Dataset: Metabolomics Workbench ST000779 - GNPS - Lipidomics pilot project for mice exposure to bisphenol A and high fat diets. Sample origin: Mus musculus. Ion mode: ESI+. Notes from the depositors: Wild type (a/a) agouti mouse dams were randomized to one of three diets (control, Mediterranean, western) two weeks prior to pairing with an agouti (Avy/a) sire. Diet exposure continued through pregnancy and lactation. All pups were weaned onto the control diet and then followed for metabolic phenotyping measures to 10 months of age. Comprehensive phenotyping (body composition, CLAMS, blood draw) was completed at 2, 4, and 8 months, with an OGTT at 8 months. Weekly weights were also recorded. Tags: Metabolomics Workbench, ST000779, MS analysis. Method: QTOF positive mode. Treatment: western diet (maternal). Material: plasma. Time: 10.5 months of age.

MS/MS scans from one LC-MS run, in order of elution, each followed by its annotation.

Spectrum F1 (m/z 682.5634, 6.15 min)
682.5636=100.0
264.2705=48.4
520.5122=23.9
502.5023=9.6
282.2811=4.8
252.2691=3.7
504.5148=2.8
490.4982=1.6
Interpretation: Ion formula C40H76NO7+; adduct and structure open.
Assigned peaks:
  m/z 682.5636 C40H76NO7+ (precursor)
  m/z 520.5122 C34H66NO2+
  m/z 504.5148 C34H66NO+
  m/z 502.5023 C34H64NO+
  m/z 282.2811 C18H36NO+
  m/z 264.2705 C18H34N+
  m/z 252.2691 C17H34N+

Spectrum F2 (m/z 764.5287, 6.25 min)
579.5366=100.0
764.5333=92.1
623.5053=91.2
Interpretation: Fragments are those of a phosphatidylethanolamine. Mass fits PE 38:6, C43H74NO8P, as [M+H]+.
Assigned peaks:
  m/z 764.5333 C43H75NO8P+ (precursor)
  m/z 623.5053 C41H67O4+
  m/z 579.5366 C37H71O4+

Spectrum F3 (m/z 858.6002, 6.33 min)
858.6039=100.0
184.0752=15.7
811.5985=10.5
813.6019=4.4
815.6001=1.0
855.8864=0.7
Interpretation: [M+H]+ of PC 42:8, C50H84NO8P (rule-based lipid annotation).
Assigned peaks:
  m/z 858.6039 C50H85NO8P+ (precursor)
  m/z 815.6001 C49H84O7P+ (loss of HNCO)
  m/z 813.6019 C49H84NO6P+•
  m/z 184.0752 C5H15NO4P+

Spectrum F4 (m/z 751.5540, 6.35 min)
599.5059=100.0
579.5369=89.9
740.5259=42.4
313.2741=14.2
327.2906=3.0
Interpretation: Ion C40H80O10P+, likely [M+H]+ of C40H79O10P; structure open.
Assigned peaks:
  m/z 599.5059 C39H67O4+
  m/z 579.5369 C37H71O4+
  m/z 313.2741 C19H37O3+

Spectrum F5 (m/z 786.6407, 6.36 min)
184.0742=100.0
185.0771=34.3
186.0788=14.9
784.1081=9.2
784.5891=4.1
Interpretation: The ion is best explained as C45H89NO7P+.
Assigned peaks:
  m/z 184.0742 C5H15NO4P+

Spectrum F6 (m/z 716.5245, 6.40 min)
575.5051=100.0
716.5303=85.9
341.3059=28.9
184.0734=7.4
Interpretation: Ion formula C39H75NO8P+; adduct and structure open.
Assigned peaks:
  m/z 716.5303 C39H75NO8P+ (precursor)
  m/z 575.5051 C37H67O4+
  m/z 341.3059 C21H41O3+
  m/z 184.0734 C5H15NO4P+

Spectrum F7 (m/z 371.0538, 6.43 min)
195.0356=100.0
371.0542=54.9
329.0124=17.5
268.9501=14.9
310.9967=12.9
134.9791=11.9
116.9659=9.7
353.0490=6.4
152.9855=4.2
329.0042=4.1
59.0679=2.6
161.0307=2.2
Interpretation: No confident match or formula.

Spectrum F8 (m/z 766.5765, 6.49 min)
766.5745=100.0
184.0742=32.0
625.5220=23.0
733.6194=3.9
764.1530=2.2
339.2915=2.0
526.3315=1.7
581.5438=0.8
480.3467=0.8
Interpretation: [M+H]+ of PC O-36:5, C44H80NO7P (rule-based lipid annotation).
Assigned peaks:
  m/z 766.5745 C44H81NO7P+ (precursor)
  m/z 526.3315 C28H49NO6P+
  m/z 339.2915 C21H39O3+
  m/z 184.0742 C5H15NO4P+

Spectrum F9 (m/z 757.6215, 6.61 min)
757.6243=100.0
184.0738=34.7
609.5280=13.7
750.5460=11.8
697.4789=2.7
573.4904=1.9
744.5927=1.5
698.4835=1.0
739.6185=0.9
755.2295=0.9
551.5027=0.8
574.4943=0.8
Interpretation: SM 38:2;O2, C43H85N2O6P, [M+H]+; sphingomyelin by its class-specific fragments.
Assigned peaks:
  m/z 757.6243 C43H86N2O6P+ (precursor)
  m/z 184.0738 C5H15NO4P+

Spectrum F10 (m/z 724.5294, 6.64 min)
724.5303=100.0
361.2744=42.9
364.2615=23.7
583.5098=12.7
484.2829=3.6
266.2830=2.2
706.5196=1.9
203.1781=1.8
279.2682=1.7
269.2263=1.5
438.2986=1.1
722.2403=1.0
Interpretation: Ion formula C41H75NO7P+; adduct and structure open. Likely class: Glycerophospholipids.
Assigned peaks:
  m/z 724.5303 C41H75NO7P+ (precursor)
  m/z 706.5196 C41H73NO6P+ (loss of H2O)
  m/z 583.5098 C39H67O3+
  m/z 484.2829 C25H43NO6P+
  m/z 364.2615 C18H39NO4P+
  m/z 361.2744 C23H37O3+

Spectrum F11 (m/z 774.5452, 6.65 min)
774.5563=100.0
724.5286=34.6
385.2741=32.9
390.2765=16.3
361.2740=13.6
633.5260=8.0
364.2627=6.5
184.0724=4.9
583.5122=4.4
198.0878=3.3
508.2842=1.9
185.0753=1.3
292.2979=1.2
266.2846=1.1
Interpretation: Ion formula C45H77NO7P+; adduct and structure open.
Assigned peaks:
  m/z 724.5286 C41H75NO7P+ (loss of C4H2)
  m/z 633.5260 C43H69O3+
  m/z 583.5122 C39H67O3+
  m/z 508.2842 C27H43NO6P+
  m/z 390.2765 C20H41NO4P+
  m/z 364.2627 C18H39NO4P+
  m/z 361.2740 C23H37O3+

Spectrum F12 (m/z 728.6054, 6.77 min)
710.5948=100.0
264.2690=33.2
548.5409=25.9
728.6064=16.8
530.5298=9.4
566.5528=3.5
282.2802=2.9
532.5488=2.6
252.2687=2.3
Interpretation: Fragments are those of a hexosylceramide. Mass fits HexCer 18:1;O2/18:0, C42H81NO8, as [M+H]+.
Assigned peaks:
  m/z 728.6064 C42H82NO8+ (precursor)
  m/z 710.5948 C42H80NO7+ (loss of H2O)
  m/z 548.5409 C36H70NO2+
  m/z 530.5298 C36H68NO+
  m/z 264.2690 C18H34N+

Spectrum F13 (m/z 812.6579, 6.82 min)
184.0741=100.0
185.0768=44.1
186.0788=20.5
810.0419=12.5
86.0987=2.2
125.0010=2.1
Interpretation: Precursor ion composition C47H91NO7P+; no structure assigned.
Assigned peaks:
  m/z 184.0741 C5H15NO4P+

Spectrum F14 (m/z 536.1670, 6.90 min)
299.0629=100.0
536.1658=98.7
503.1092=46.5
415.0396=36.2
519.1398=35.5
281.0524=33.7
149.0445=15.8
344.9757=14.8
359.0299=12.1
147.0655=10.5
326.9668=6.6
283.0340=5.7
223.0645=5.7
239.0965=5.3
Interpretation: Not annotated.

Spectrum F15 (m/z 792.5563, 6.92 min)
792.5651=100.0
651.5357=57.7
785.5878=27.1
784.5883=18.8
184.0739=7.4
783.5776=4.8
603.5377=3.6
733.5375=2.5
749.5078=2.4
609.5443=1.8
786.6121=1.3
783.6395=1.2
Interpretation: The ion is best explained as C45H79NO8P+.
Assigned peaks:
  m/z 792.5651 C45H79NO8P+ (precursor)
  m/z 603.5377 C39H71O4+
  m/z 184.0739 C5H15NO4P+

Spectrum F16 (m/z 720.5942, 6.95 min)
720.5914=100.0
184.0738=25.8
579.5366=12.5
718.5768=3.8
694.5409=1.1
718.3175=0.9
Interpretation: [M+H]+ of PC O-32:0, C40H82NO7P (rule-based lipid annotation).
Assigned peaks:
  m/z 720.5914 C40H83NO7P+ (precursor)
  m/z 579.5366 C37H71O4+
  m/z 184.0738 C5H15NO4P+

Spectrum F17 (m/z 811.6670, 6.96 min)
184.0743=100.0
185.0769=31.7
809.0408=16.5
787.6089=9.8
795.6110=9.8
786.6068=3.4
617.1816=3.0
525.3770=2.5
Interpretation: sphingomyelin; SM 42:3;O2; C47H91N2O6P; [M+H]+.
Assigned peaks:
  m/z 184.0743 C5H15NO4P+

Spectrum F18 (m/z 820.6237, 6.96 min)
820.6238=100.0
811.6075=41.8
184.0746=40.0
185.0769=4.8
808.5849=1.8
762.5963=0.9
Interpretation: ether phosphatidylcholine; PC O-40:6; C48H86NO7P; [M+H]+.
Assigned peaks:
  m/z 820.6238 C48H87NO7P+ (precursor)
  m/z 184.0746 C5H15NO4P+

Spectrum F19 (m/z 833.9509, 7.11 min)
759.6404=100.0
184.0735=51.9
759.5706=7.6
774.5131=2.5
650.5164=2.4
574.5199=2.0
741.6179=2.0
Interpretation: Unassigned.

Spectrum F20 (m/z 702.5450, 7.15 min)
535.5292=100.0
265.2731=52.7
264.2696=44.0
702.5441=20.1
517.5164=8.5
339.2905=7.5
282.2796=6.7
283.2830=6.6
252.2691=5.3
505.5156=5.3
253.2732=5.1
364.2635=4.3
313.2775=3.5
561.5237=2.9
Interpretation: Ion C39H77NO7P+, likely [M+H]+ of C39H76NO7P; structure open.
Assigned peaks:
  m/z 702.5441 C39H77NO7P+ (precursor)
  m/z 339.2905 C21H39O3+
  m/z 282.2796 C18H36NO+
  m/z 264.2696 C18H34N+
  m/z 252.2691 C17H34N+
